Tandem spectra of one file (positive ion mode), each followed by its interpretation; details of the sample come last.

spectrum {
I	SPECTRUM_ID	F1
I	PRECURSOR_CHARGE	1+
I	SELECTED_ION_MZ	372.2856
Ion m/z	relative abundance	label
70.066	0.049	C4H8N+
72.081	0.376	C4H10N+
84.081	0.071	C5H10N+
188.004	0.047
251.996	0.046
284.185	1.000	C15H26NO4+
301.211	0.082	C15H29N2O4+
355.260	0.258	C19H35N2O4+
368.726	0.052
372.284	0.539	precursor
}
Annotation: Best formula C19H37N3O4 as [M+H]+; not identified further. tR 2.1 min.

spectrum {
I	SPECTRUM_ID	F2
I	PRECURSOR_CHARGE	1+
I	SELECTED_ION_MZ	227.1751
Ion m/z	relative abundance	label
70.065	0.015	C4H8N+
82.065	0.014	C5H8N+
84.081	0.038	C5H10N+
86.096	0.123	C5H12N+
91.912	0.019
165.139	0.015	C10H17N2+
227.175	1.000	precursor
}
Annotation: Composition C12H23N2O2+; not identified further. Class: Carboxylic acids and derivatives. tR 2.3 min.
Candidates, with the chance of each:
  Leucylleucine, CC(C)CC(N)C(=O)NC(CC(C)C)C(=O)O as [M+H-H2O]+ 0.13
  Cyclo(L-leucyl-leucyl), CC(C)CC1NC(=O)C(CC(C)C)NC1=O as [M+H]+ 0.13
  not listed 0.74

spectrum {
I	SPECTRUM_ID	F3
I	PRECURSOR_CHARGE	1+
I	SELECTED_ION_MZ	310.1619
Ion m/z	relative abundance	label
67.055	0.106	C5H7+
81.070	0.233	C6H9+
93.070	0.083	C7H9+
99.080	0.177	C6H11O+
109.065	0.229	C7H9O+
228.047	0.227
229.056	0.089
292.151	0.849	C14H23NNaO4+
293.157	0.084
310.163	1.000	precursor
}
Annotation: Ion C14H25NNaO5+, likely [M+Na]+ of C14H25NO5; structure open. This ion alone may not settle the call. tR 3.1 min.

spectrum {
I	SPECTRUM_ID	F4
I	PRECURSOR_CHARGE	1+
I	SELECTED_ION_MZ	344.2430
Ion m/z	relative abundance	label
107.085	0.051	C8H11+
124.112	0.055	C8H14N+
125.096	0.103	C8H13O+
170.118	0.055	C9H16NO2+
273.168	0.061
290.212	0.157	C18H28NO2+
291.196	0.051	C18H27O3+
308.221	0.358	C18H30NO3+
326.231	0.146	C18H32NO4+
344.243	1.000	precursor
}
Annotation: Composition C18H34NO5+; not identified further. tR 3.5 min.

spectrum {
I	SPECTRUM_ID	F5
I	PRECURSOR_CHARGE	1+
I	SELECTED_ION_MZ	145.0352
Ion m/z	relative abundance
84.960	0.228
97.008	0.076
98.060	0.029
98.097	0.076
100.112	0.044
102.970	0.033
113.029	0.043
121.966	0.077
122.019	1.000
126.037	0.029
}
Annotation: Unassigned. tR 0.7 min.

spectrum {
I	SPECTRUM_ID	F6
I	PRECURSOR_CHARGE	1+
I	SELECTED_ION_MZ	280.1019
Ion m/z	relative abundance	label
81.034	0.369	C5H5O+
84.081	1.000	C5H10N+
128.070	0.717	C6H10NO2+
130.086	0.464	C6H12NO2+
180.065	0.483	C9H10NO3+
225.123	0.332
226.071	0.312	C10H12NO5+
244.081	0.333	C10H14NO6+
262.092	0.416	C10H16NO7+
262.128	0.306
}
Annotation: Ion C10H18NO8+, likely [M+H]+ of C10H17NO8; structure open. tR 0.3 min.

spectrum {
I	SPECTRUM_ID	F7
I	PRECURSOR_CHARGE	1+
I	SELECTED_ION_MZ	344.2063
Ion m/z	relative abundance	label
70.065	0.066	C4H8N+
84.081	0.246	C5H10N+
86.096	0.071	C5H12N+
100.076	0.178	C5H10NO+
101.060	0.052	C5H9O2+
112.076	0.336	C6H10NO+
118.086	0.158	C5H12NO2+
130.086	0.188	C6H12NO2+
140.070	0.074	C7H10NO2+
344.206	1.000	precursor
}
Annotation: Formula C17H29NO6 ([M+H]+), rings plus double bonds: 4. No structure assigned. tR 2.5 min.

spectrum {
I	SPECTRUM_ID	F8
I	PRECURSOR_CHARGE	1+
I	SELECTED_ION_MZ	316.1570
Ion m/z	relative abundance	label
69.070	0.086	C5H9+
145.019	0.062
158.027	0.277	C6H8NO2S+
184.115	0.052	C10H18NS+
210.131	0.178	C12H20NS+
229.133	0.160
256.136	1.000	C13H22NO2S+
270.152	0.079	C14H24NO2S+
289.154	0.143
316.157	0.318	precursor
}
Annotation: Best ion formula, uncertain: C15H26NO4S+. tR 4.2 min.

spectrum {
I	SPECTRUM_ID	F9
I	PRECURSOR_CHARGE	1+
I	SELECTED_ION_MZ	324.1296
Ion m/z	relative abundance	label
70.065	0.333	C4H8N+
84.081	1.000	C5H10N+
85.028	0.354	C4H5O2+
97.028	0.411	C5H5O2+
116.070	0.301	C5H10NO2+
122.071	0.295
130.086	0.410	C6H12NO2+
162.076	0.529	C6H12NO4+
288.107	0.428	C12H18NO7+
306.118	0.795	C12H20NO8+
}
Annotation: Composition C12H22NO9+; not identified further. tR 0.3 min.

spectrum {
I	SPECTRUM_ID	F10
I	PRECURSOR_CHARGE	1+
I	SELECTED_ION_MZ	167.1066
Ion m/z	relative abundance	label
67.055	0.238	C5H7+
79.054	0.500	C6H7+
84.960	0.509
93.070	0.469	C7H9+
107.085	1.000	C8H11+
120.081	0.302
121.101	0.748	C9H13+
131.085	0.465	C10H11+
149.096	0.779	C10H13O+
167.107	0.392	precursor
}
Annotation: Ion C10H15O2+; neutral C10H14O2, RDBE 4; structure open. tR 2.7 min.

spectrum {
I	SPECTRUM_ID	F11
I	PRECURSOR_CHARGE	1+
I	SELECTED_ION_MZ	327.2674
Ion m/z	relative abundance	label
109.101	0.150	C8H13+
135.116	0.196	C10H15+
147.117	0.258	C11H15+
149.132	0.161	C11H17+
159.117	0.218	C12H15+
161.132	0.217	C12H17+
199.148	0.163	C15H19+
213.163	0.167	C16H21+
309.256	0.718	C23H33+
327.267	1.000	precursor
}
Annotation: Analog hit: Lithocholic acid | CC(CCC(=O)O)C1CCC2C3CCC4CC(O)CCC4(C)C3CCC12C | [M+H-2H2O]+ | delta -14.0157 | -CH2. Ion formula C23H35O+. The scaffold is a hypothesis. tR 4.5 min.

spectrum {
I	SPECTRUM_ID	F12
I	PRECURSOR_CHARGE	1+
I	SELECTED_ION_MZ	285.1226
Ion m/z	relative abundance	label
82.065	0.079	C5H8N+
84.081	0.304	C5H10N+
173.096	0.056	C12H13O+
215.081	0.093	C12H11N2O2+
228.090	0.062	C13H12N2O2+•
238.200	0.085
243.113	0.478	C14H15N2O2+
254.174	0.072
257.127	0.449
285.123	1.000	precursor
}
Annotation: Composition C16H17N2O3+; not identified further. tR 3.6 min.

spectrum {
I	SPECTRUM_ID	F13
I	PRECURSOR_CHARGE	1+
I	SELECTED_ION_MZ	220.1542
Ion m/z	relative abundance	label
72.045	0.128	C3H6NO+
90.055	1.000	C3H8NO2+
98.024	0.102	C4H4NO2+
116.034	0.155	C4H6NO3+
124.075	0.142	C7H10NO+
146.081	0.329	C6H12NO3+
184.096	0.220
202.107	0.274
202.143	0.711	C10H20NO3+
220.153	0.115	precursor
}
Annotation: Ion C10H22NO4+, likely [M+H]+ of C10H21NO4; structure open. tR 0.5 min.

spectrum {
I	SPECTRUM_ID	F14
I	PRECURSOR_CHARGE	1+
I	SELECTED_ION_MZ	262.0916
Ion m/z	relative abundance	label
81.034	0.515	C5H5O+
84.044	0.367	C4H6NO+
97.028	0.770	C5H5O2+
131.058	0.356
180.065	1.000	C9H10NO3+
216.087	0.374	C9H14NO5+
216.122	0.362
226.071	0.441	C10H12NO5+
244.081	0.354	C10H14NO6+
262.091	0.337	precursor
}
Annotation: Composition C10H16NO7+; not identified further. tR 0.3 min.

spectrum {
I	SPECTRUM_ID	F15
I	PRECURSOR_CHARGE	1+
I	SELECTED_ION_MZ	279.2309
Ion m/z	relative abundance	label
67.054	0.687	C5H7+
81.070	0.984	C6H9+
93.070	0.280	C7H9+
95.085	1.000	C7H11+
105.070	0.123	C8H9+
107.086	0.241	C8H11+
109.101	0.483	C8H13+
121.102	0.273	C9H13+
123.117	0.274	C9H15+
279.233	0.755	precursor
}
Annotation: Lipid FA 18:2;O (C18H32O3, [M+H-H2O]+), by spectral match. (fatty acid). tR 5.4 min.

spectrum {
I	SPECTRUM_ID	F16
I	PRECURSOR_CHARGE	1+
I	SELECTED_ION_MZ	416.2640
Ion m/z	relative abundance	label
83.086	0.075	C6H11+
97.101	0.072	C7H13+
125.096	0.107	C8H13O+
130.050	0.244	C5H8NO3+
174.149	0.089	C9H20NO2+
182.154	0.272	C11H20NO+
336.254	0.083	C20H34NO3+
380.245	0.115
398.253	1.000	C21H36NO6+
416.268	0.451	precursor
}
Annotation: Best ion formula, uncertain: C21H38NO7+. tR 3.9 min.

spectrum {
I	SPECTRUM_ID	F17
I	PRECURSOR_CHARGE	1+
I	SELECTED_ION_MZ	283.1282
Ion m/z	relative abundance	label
70.066	0.160	C4H8N+
84.081	0.301	C5H10N+
101.060	0.216	C5H9O2+
130.086	0.102	C6H12NO2+
137.045	0.093
162.022	0.107
182.117	0.093	C10H16NO2+
183.113	0.193	C9H15N2O2+
265.118	0.184	C13H17N2O4+
283.128	1.000	precursor
}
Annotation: Ion C13H19N2O5+, likely [M+H]+ of C13H18N2O5; structure open. tR 0.6 min.

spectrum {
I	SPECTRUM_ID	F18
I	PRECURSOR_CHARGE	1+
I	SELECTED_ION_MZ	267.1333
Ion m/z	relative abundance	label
55.055	0.144	C4H7+
101.060	0.324	C5H9O2+
122.071	0.250
136.061	0.253
150.055	0.261	C8H8NO2+
150.077	0.168
152.056	0.143
167.081	0.277	C8H11N2O2+
197.055	0.239	C8H9N2O4+
267.133	1.000	precursor
}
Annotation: Composition C13H19N2O4+; not identified further. This ion alone may not settle the call. tR 0.4 min.

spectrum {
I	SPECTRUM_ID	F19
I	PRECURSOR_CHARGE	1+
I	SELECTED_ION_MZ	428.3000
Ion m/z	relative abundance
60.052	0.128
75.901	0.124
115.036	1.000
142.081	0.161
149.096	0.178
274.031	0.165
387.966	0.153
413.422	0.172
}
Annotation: No confident match or formula. tR 6.3 min.

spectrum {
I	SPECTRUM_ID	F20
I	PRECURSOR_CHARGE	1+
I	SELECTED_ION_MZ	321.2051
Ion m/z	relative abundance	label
95.085	0.135	C7H11+
105.070	0.112	C8H9+
107.085	0.239	C8H11+
137.060	1.000	C8H9O2+
147.117	0.102	C11H15+
159.116	0.137	C12H15+
163.075	0.398	C10H11O2+
177.091	0.127	C11H13O2+
224.151	0.133
289.179	0.284	C18H25O3+
}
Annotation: Composition C19H29O4+; not identified further. tR 4.5 min.

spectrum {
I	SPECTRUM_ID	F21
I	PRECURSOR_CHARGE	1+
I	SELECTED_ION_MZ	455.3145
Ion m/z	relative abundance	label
95.085	0.927	C7H11+
107.085	0.651	C8H11+
119.085	0.608	C9H11+
121.101	0.739	C9H13+
145.101	0.549	C11H13+
159.117	0.733	C12H15+
163.148	0.556	C12H19+
187.148	0.606	C14H19+
437.304	0.799	C29H41O3+
455.316	1.000	precursor
}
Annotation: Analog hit: terpestacin | CC1=CCC2(C)C(=O)C(O)=C(C(C)CO)C2CC=C(C)C(O)CCC(C)=CCC1 | [M+H-H2O]+ | delta +70.0419 | +C4H6O. That gives C29H43O4+. Treat the relationship as a lead only. tR 5.4 min.

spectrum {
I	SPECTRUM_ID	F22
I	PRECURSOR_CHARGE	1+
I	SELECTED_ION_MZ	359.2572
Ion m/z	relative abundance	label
81.070	0.240	C6H9+
93.070	0.267	C7H9+
95.085	0.286	C7H11+
107.085	0.306	C8H11+
121.101	0.281	C9H13+
145.101	0.345	C11H13+
163.112	0.275	C11H15O+
335.189	0.332
341.247	1.000	C23H33O2+
359.258	0.875	precursor
}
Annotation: Composition C23H35O3+; not identified further. Class: Steroids and steroid derivatives. tR 4.8 min.

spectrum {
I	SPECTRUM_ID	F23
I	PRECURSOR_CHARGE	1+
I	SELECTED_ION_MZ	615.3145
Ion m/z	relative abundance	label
139.020	0.024
148.073	0.303	C7H11NNaO+
184.073	0.026
202.084	1.000	C10H13NNaO2+
203.088	0.045
307.670	0.024
311.136	0.040
315.167	0.934
316.171	0.032
327.168	0.340	C17H24N2NaO3+
}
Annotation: Ion C33H44N4NaO6+, likely [M+Na]+ of C33H44N4O6; structure open. Class: Tetrapyrroles and derivatives. tR 6.6 min.
Candidates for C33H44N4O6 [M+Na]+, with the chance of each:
  C=CC1=C(C)C(Cc2[nH]c(CC3=C(CCC(=O)O)C(C)C(=CC4NC(=O)C(C)C4CC)N3)c(CCC(=O)O)c2C)NC1=O 0.14
  not listed 0.86

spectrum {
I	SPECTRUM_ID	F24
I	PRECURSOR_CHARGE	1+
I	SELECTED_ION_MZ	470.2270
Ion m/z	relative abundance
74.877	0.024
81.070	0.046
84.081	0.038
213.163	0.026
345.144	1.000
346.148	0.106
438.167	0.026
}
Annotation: Unknown. tR 4.0 min.

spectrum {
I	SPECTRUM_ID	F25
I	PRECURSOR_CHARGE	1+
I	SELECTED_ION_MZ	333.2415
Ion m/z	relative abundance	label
57.070	0.034
123.044	1.000	C7H7O2+
194.004	0.050
333.244	0.242	precursor
}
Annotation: Composition C21H33O3+; not identified further. tR 6.3 min.
Candidates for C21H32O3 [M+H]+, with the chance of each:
  CC1(C)CCCC2(C)C1CCC(C)(O)C2Cc1ccc(O)c(O)c1 0.27
  CC1(C)CCCC2(C)C1CCC(C)(O)C2Cc1cc(O)ccc1O 0.10
  not listed 0.63

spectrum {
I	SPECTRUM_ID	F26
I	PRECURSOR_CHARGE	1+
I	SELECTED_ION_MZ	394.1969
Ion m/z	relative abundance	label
84.081	0.085	C5H10N+
86.096	0.890	C5H12N+
96.044	0.061	C5H6NO+
116.070	0.083	C5H10NO2+
120.080	1.000	C8H10N+
207.855	0.064
233.165	0.490	C14H21N2O+
251.140	0.102	C13H19N2O3+
261.161	0.068
394.197	0.127	precursor
}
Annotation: Ion C19H28N3O6+, likely [M+H]+ of C19H27N3O6; structure open. Class: Carboxylic acids and derivatives. tR 2.2 min.
Candidates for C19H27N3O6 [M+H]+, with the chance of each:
  Ile-Phe-Asp, CCC(C)C(N)C(=O)NC(Cc1ccccc1)C(=O)NC(CC(=O)O)C(=O)O 0.51
  Leu-Phe-Asp, CC(C)CC(N)C(=O)NC(Cc1ccccc1)C(=O)NC(CC(=O)O)C(=O)O 0.09
  not listed 0.40

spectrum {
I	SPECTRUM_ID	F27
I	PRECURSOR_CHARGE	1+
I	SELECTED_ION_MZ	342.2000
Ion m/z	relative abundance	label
70.066	0.223	C4H8N+
84.081	0.149	C5H10N+
86.096	0.086	C5H12N+
106.921	0.059
110.071	0.567	C5H8N3+
116.070	0.091	C5H10NO2+
118.086	0.061	C5H12NO2+
156.077	0.101	C6H10N3O2+
296.196	0.266	C15H26N3O3+
342.202	1.000	precursor
}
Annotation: Ion C16H28N3O5+; neutral C16H27N3O5, RDBE 5; structure open. tR 0.7 min.

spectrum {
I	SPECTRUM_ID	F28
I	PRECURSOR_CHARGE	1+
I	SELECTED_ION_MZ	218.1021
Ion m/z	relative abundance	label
70.065	0.272	C4H8N+
72.081	0.143	C4H10N+
74.060	0.533	C3H8NO+
84.081	0.385	C5H10N+
116.070	1.000	C5H10NO2+
154.086	0.320	C8H12NO2+
172.096	0.541	C8H14NO3+
200.091	0.325	C9H14NO4+
200.128	0.335
218.102	0.403	precursor
}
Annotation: Ion C9H16NO5+, likely [M+H]+ of C9H15NO5; structure open. Class: Carboxylic acids and derivatives. tR 0.3 min.

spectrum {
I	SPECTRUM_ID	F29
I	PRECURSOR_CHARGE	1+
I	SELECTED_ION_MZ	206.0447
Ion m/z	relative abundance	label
72.081	0.013
76.076	0.018
84.081	0.013
100.076	0.015
107.049	0.195	C7H7O+
149.060	0.025
162.055	0.013	C9H8NO2+
178.049	0.019	C9H8NO3+
178.086	0.013
206.045	1.000	precursor
}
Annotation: Composition C10H8NO4+; not identified further. tR 0.6 min.

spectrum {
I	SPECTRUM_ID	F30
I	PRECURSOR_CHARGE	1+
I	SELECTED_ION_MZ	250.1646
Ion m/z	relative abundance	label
84.081	0.092	C5H10N+
101.060	0.069	C5H9O2+
136.062	0.091
176.092	0.154	C7H14NO4+
186.112	0.058	C9H16NO3+
214.143	0.091	C11H20NO3+
232.120	0.150
232.154	1.000	C11H22NO4+
233.158	0.071
250.167	0.083	precursor
}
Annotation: Ion C11H24NO5+, likely [M+H]+ of C11H23NO5; structure open. Class: Organooxygen compounds. tR 0.5 min.
Candidates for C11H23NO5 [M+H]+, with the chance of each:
  3-[butyl(methyl)amino]-6-(hydroxymethyl)oxane-2,4,5-triol, CCCCN(C)C1C(O)OC(CO)C(O)C1O 0.24
  3,4,5,6-tetrahydroxy-2-(pentylamino)hexanal, CCCCCNC(C=O)C(O)C(O)C(O)CO 0.11
  CCC(C)N(C)C1C(O)OC(CO)C(O)C1O 0.04
  not listed 0.61

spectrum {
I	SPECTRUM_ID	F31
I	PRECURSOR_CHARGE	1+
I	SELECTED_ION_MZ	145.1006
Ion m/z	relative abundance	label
91.054	0.056	C7H7+
103.054	0.016	C8H7+
105.070	0.127	C8H9+
117.070	0.177	C9H9+
121.966	0.029
122.019	0.070
129.070	0.069	C10H9+
130.078	0.090	C10H10+•
143.085	0.044
145.101	1.000	precursor
}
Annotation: Composition C11H13+; not identified further. tR 4.5 min.

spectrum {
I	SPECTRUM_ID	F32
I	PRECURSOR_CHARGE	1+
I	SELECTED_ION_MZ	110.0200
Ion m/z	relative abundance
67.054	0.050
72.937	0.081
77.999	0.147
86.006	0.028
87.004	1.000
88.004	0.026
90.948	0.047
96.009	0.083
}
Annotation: Unassigned. tR 6.2 min.

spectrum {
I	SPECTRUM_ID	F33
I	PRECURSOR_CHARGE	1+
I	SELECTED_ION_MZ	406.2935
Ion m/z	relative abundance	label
81.070	0.024	C6H9+
95.085	0.037	C7H11+
109.101	0.027	C8H13+
133.102	0.025
135.117	0.027	C10H15+
353.249	0.031
370.275	0.035	C24H36NO2+
388.209	0.027
388.284	0.502	C24H38NO3+
406.297	1.000	precursor
}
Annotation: Ion C24H40NO4+, likely [M+H]+ of C24H39NO4; structure open. tR 3.9 min.
Candidates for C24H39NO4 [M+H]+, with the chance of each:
  CC(CCC(=O)O)C1CCC2C3NC(=O)CC4CC(O)CCC4(C)C3CCC12C 0.14
  CC(CCC(=O)O)C1CCC2C3C(=NO)CC4CC(O)CCC4(C)C3CCC12C 0.10
  CC(CCC(=O)O)C1CCC2C3CCC4CC(O)CCC4(C)C3CC(=O)NC12C 0.04
  not listed 0.72

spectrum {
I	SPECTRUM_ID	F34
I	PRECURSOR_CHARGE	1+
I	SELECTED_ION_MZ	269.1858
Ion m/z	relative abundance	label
110.071	0.100
148.075	0.076
162.128	0.072	C11H16N+
170.999	0.070
180.138	0.315	C11H18NO+
184.984	0.061
190.123	0.584	C12H16NO+
208.133	0.872	C12H18NO2+
251.175	0.080	C14H23N2O2+
269.184	1.000	precursor
}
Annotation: Best ion formula, uncertain: C14H25N2O3+. tR 2.5 min.

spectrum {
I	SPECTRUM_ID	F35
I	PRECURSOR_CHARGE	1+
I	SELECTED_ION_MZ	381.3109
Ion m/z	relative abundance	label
69.070	0.081	C5H9+
72.081	0.522	C4H10N+
151.076	0.147	C9H11O2+
163.076	0.160	C10H11O2+
275.199	0.075
292.227	0.308	C18H30NO2+
346.274	0.549	C22H36NO2+
363.300	1.000	C22H39N2O2+
364.304	0.079
381.309	0.281	precursor
}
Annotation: Ion C22H41N2O3+, likely [M+H]+ of C22H40N2O3; structure open. tR 4.9 min.

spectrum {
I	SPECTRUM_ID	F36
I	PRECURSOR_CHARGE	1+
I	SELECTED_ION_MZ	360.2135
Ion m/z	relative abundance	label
70.065	0.060	C4H8N+
72.081	1.000	C4H10N+
84.081	0.075	C5H10N+
86.096	0.491	C5H12N+
132.101	0.055	C6H14NO2+
197.128	0.055	C10H17N2O2+
201.123	0.225	C9H17N2O3+
229.119	0.241	C10H17N2O4+
231.170	0.076	C11H23N2O3+
243.134	0.067	C11H19N2O4+
}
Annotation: Ion C16H30N3O6+, likely [M+H]+ of C16H29N3O6; structure open. Class: Carboxylic acids and derivatives. tR 2.4 min.

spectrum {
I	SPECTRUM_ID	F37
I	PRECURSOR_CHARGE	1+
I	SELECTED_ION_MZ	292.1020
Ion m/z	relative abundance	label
84.044	0.542	C4H6NO+
97.028	0.896	C5H5O2+
114.055	0.417	C5H8NO2+
130.050	0.542	C5H8NO3+
148.060	0.679	C5H10NO4+
208.060	0.377	C10H10NO4+
226.071	1.000	C10H12NO5+
246.097	0.347	C10H16NO6+
274.092	0.603	C11H16NO7+
292.102	0.645	precursor
}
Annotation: Composition C11H18NO8+; not identified further. Class: Carboxylic acids and derivatives. tR 0.3 min.

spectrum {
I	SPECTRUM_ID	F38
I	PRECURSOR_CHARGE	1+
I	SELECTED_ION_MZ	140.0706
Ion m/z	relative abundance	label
55.055	0.119	C4H7+
70.065	0.183	C4H8N+
74.097	0.101
80.050	0.100	C5H6N+
98.060	1.000	C5H8NO+
98.984	0.121
112.075	0.078	C6H10NO+
116.966	0.308
122.060	0.097	C7H8NO+
140.070	0.769	precursor
}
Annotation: Composition C7H10NO2+; not identified further. tR 0.6 min.

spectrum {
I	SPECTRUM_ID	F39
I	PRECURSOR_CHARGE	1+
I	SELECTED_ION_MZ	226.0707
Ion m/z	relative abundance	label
84.044	0.535	C4H6NO+
84.081	0.461
96.044	1.000	C5H6NO+
97.028	0.689	C5H5O2+
101.060	0.539	C5H9O2+
108.044	0.430	C6H6NO+
116.070	0.560
126.055	0.786	C6H8NO2+
180.065	0.657	C9H10NO3+
226.071	0.823	precursor
}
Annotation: Composition C10H12NO5+; not identified further. Class: Carboxylic acids and derivatives. Co-elutes with F37, which gives this ion as a fragment: possibly formed in the source. tR 0.3 min.

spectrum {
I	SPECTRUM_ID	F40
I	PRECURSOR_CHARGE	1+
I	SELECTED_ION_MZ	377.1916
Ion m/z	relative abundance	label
72.081	0.275	C4H10N+
84.081	0.316	C5H10N+
116.070	0.354	C5H10NO2+
150.091	0.367	C9H12NO+
198.112	0.317	C10H16NO3+
216.123	0.637	C10H18NO4+
281.149	0.245	C14H21N2O4+
293.148	1.000	C15H21N2O4+
341.170	0.919	C16H25N2O6+
377.193	0.286	precursor
}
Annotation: Ion C16H29N2O8+, likely [M+H]+ of C16H28N2O8; structure open. Class: Carboxylic acids and derivatives. tR 0.4 min.
Candidates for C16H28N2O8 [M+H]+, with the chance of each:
  CC(C)C(NCC(=O)C(O)C(O)C(O)CO)C(=O)N1CCCC1C(=O)O (in silico) 0.09
  CC(C)C(NCC1(O)OC(CO)C(O)C1O)C(=O)N1CCCC1C(=O)O (in silico) 0.05
  not listed 0.86

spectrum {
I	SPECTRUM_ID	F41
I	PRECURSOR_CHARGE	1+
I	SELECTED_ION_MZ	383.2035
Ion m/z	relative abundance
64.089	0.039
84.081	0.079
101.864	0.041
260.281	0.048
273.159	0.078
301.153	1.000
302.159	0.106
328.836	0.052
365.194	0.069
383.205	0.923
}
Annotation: Not annotated. tR 3.8 min.

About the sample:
Sample origin: Mus musculus
MS platform: Q Exactive
Material: stool
Strain: C57BL/6N
Method: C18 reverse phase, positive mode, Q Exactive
Time: pre sleep deprivation
Treatment: BBS (control)
Sleep: sleep deprivation
Extract: methanol-water (1:1)
Latitude and longitude as deposited: 42.06 N, 87.67 W
Dataset: ONR Primary - Stool
MassIVE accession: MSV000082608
